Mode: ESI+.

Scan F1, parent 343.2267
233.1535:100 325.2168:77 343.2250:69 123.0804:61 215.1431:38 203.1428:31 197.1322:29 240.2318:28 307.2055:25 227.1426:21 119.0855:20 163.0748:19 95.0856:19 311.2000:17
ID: Composition C22H31O3+; not identified further. Observed at 10.6 min.
Fragment ions: 343.2250 precursor; 325.2168 C22H29O2+ (H2O lost); 311.2000 C21H27O2+ (CH4O lost); 307.2055 C22H27O+ (2 H2O lost); 233.1535 C15H21O2+ (C7H10O lost); 227.1426 C16H19O+ (C6H12O2 lost); 215.1431 C15H19O+ (C7H12O2 lost); 203.1428 C14H19O+ (C8H12O2 lost); 197.1322 C15H17+ (C7H14O3 lost); 163.0748 C10H11O2+ (C12H20O lost); 123.0804 C8H11O+; 119.0855 C9H11+; 95.0856 C7H11+

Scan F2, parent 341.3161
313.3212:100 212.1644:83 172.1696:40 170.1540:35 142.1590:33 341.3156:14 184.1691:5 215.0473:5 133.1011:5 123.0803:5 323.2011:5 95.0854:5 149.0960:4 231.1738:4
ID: C20H41N2O2+; most likely C20H40N2O2 as [M+H]+. No structure assigned. Observed at 10.5 min.
Fragment ions: 341.3156 precursor; 313.3212 C19H41N2O+ (CO lost); 212.1644 C12H22NO2+ (C8H19N lost); 184.1691 C11H22NO+ (C9H19NO lost); 172.1696 C10H22NO+ (C10H19NO lost); 170.1540 C10H20NO+ (C10H21NO lost); 142.1590 C9H20N+ (C11H21NO2 lost); 123.0803 C8H11O+; 95.0854 C7H11+

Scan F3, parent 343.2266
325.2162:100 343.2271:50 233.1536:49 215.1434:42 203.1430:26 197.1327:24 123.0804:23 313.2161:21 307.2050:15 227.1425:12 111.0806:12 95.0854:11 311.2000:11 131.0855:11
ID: Composition C22H31O3+; not identified further. Observed at 10.7 min.
Fragment ions: 343.2271 precursor; 325.2162 C22H29O2+ (H2O lost); 313.2161 C21H29O2+ (CH2O lost); 311.2000 C21H27O2+ (CH4O lost); 307.2050 C22H27O+ (2 H2O lost); 233.1536 C15H21O2+ (C7H10O lost); 227.1425 C16H19O+ (C6H12O2 lost); 215.1434 C15H19O+ (C7H12O2 lost); 203.1430 C14H19O+ (C8H12O2 lost); 197.1327 C15H17+ (C7H14O3 lost); 131.0855 C10H11+; 123.0804 C8H11O+; 111.0806 C7H11O+; 95.0854 C7H11+

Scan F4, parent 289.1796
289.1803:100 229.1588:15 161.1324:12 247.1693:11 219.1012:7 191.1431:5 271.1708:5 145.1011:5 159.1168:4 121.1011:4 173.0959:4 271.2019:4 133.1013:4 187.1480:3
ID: Composition C18H25O3+; not identified further. Observed at 10.5 min.
Fragment ions: 289.1803 precursor; 247.1693 C16H23O2+ (C2H2O lost); 229.1588 C16H21O+ (C2H4O2 lost); 219.1012 C13H15O3+ (C5H10 lost); 191.1431 C13H19O+ (C5H6O2 lost); 187.1480 C14H19+ (C4H6O3 lost); 173.0959 C12H13O+ (C6H12O2 lost); 161.1324 C12H17+ (C6H8O3 lost); 159.1168 C12H15+ (C6H10O3 lost); 121.1011 C9H13+ (C9H12O3 lost)

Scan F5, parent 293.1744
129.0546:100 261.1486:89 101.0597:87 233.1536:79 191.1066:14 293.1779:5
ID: C17H25O4+; most likely C17H24O4 as [M+H]+. No structure assigned. Observed at 10.5 min.
Fragment ions: 293.1779 precursor; 261.1486 C16H21O3+ (CH4O lost); 233.1536 C15H21O2+ (C2H4O2 lost); 191.1066 C12H15O2+ (C5H10O2 lost); 129.0546 C6H9O3+ (C11H16O lost); 101.0597 C5H9O2+ (C12H16O2 lost)
Chance of each structure for C17H24O4 [M+H]+: 11% COC(=O)CCCC(=O)c1cc(C(C)C)c(OC)cc1C; 6% methyl 5-(4-ethoxy-2,3,6-trimethylphenyl)-5-oxopentanoate, CCOc1cc(C)c(C(=O)CCCC(=O)OC)c(C)c1C; 83% none of these

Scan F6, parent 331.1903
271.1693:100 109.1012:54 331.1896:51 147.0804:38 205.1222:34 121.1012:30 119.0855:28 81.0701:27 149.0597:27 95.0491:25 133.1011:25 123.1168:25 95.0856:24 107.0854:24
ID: Composition C20H27O4+; not identified further. Observed at 10.3 min.
Fragment ions: 331.1896 precursor; 271.1693 C18H23O2+ (C2H4O2 lost); 205.1222 C13H17O2+ (C7H10O2 lost); 149.0597 C9H9O2+ (C11H18O2 lost); 147.0804 C10H11O+ (C10H16O3 lost); 123.1168 C9H15+; 121.1012 C9H13+; 119.0855 C9H11+; 109.1012 C8H13+; 107.0854 C8H11+; 95.0856 C7H11+; 95.0491 C6H7O+; 81.0701 C6H9+

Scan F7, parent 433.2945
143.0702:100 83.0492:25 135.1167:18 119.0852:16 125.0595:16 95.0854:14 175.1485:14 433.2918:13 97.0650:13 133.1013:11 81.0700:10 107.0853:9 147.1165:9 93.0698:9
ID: Composition C26H41O5+; not identified further. Observed at 10.8 min.
Fragment ions: 433.2918 precursor; 175.1485 C13H19+; 147.1165 C11H15+; 143.0702 C7H11O3+; 135.1167 C10H15+; 125.0595 C7H9O2+; 119.0852 C9H11+; 107.0853 C8H11+; 97.0650 C6H9O+; 95.0854 C7H11+; 93.0698 C7H9+; 83.0492 C5H7O+; 81.0700 C6H9+

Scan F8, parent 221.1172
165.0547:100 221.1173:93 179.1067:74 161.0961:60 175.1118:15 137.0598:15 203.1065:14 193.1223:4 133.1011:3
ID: Composition C13H17O3+; not identified further. Observed at 10.3 min.
Fragment ions: 221.1173 precursor; 203.1065 C13H15O2+ (H2O lost); 193.1223 C12H17O2+ (CO lost); 179.1067 C11H15O2+ (C2H2O lost); 175.1118 C12H15O+ (CH2O2 lost); 165.0547 C9H9O3+ (C4H8 lost); 161.0961 C11H13O+ (C2H4O2 lost); 137.0598 C8H9O2+ (C5H8O lost)

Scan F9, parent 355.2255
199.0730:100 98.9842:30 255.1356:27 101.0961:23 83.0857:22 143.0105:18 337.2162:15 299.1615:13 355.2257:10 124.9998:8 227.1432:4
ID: C16H36O6P+; most likely C16H35O6P as [M+H]+. No structure assigned. Likely class: Organic phosphoric acids and derivatives. Observed at 10.3 min.
Fragment ions: 355.2257 precursor; 299.1615 C12H28O6P+ (C4H8 lost); 255.1356 C10H24O5P+ (C6H12O lost); 199.0730 C6H16O5P+ (C10H20O lost); 143.0105 C2H8O5P+; 124.9998 C2H6O4P+; 101.0961 C6H13O+; 98.9842 H4O4P+; 83.0857 C6H11+
Chance of each structure for C16H35O6P [M+H]+: 22% CCCCOCCOP(=O)(OCCCC)OCCOCCCC (in silico); 78% none of these

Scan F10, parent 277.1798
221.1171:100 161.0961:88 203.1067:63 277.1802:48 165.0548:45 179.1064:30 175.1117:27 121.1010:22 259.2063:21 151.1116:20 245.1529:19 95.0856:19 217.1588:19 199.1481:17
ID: Composition C17H25O3+; not identified further. Observed at 10.3 min.
Fragment ions: 277.1802 precursor; 245.1529 C16H21O2+ (CH4O lost); 221.1171 C13H17O3+ (C4H8 lost); 217.1588 C15H21O+ (C2H4O2 lost); 203.1067 C13H15O2+ (C4H10O lost); 199.1481 C15H19+ (C2H6O3 lost); 179.1064 C11H15O2+ (C6H10O lost); 175.1117 C12H15O+ (C5H10O2 lost); 165.0548 C9H9O3+ (C8H16 lost); 161.0961 C11H13O+ (C6H12O2 lost); 151.1116 C10H15O+ (C7H10O2 lost); 121.1010 C9H13+ (C8H12O3 lost); 95.0856 C7H11+ (C10H14O3 lost)

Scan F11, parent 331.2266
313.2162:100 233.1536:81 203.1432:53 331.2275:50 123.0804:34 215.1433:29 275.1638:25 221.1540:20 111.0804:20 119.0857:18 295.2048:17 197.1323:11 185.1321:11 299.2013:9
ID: C21H31O3+; most likely C21H30O3 as [M+H]+. No structure assigned. Observed at 10.6 min.
Fragment ions: 331.2275 precursor; 313.2162 C21H29O2+ (H2O lost); 299.2013 C20H27O2+ (CH4O lost); 295.2048 C21H27O+ (2 H2O lost); 275.1638 C17H23O3+ (C4H8 lost); 233.1536 C15H21O2+ (C6H10O lost); 221.1540 C14H21O2+ (C7H10O lost); 215.1433 C15H19O+ (C6H12O2 lost); 203.1432 C14H19O+ (C7H12O2 lost); 197.1323 C15H17+ (C6H14O3 lost); 185.1321 C14H17+ (C7H14O3 lost); 123.0804 C8H11O+; 119.0857 C9H11+; 111.0804 C7H11O+

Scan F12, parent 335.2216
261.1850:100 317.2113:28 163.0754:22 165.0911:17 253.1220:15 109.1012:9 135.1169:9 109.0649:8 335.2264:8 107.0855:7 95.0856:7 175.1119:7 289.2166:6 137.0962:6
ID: Composition C20H31O4+; not identified further. Observed at 10.3 min.
Fragment ions: 317.2113 C20H29O3+ (H2O lost); 289.2166 C19H29O2+ (CH2O2 lost); 261.1850 C17H25O2+ (C3H6O2 lost); 175.1119 C12H15O+ (C8H16O3 lost); 165.0911 C10H13O2+ (C10H18O2 lost); 163.0754 C10H11O2+ (C10H20O2 lost); 137.0962 C9H13O+ (C11H18O3 lost); 135.1169 C10H15+; 109.1012 C8H13+; 109.0649 C7H9O+; 107.0855 C8H11+; 95.0856 C7H11+

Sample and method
Source given for the study: Ocean Environmental Samples
Mass spectrometer: Q Exactive
This injection: method: Q Exactive LC-MS
Project: 220420 PlumesBlooms EnvMetabOrbi
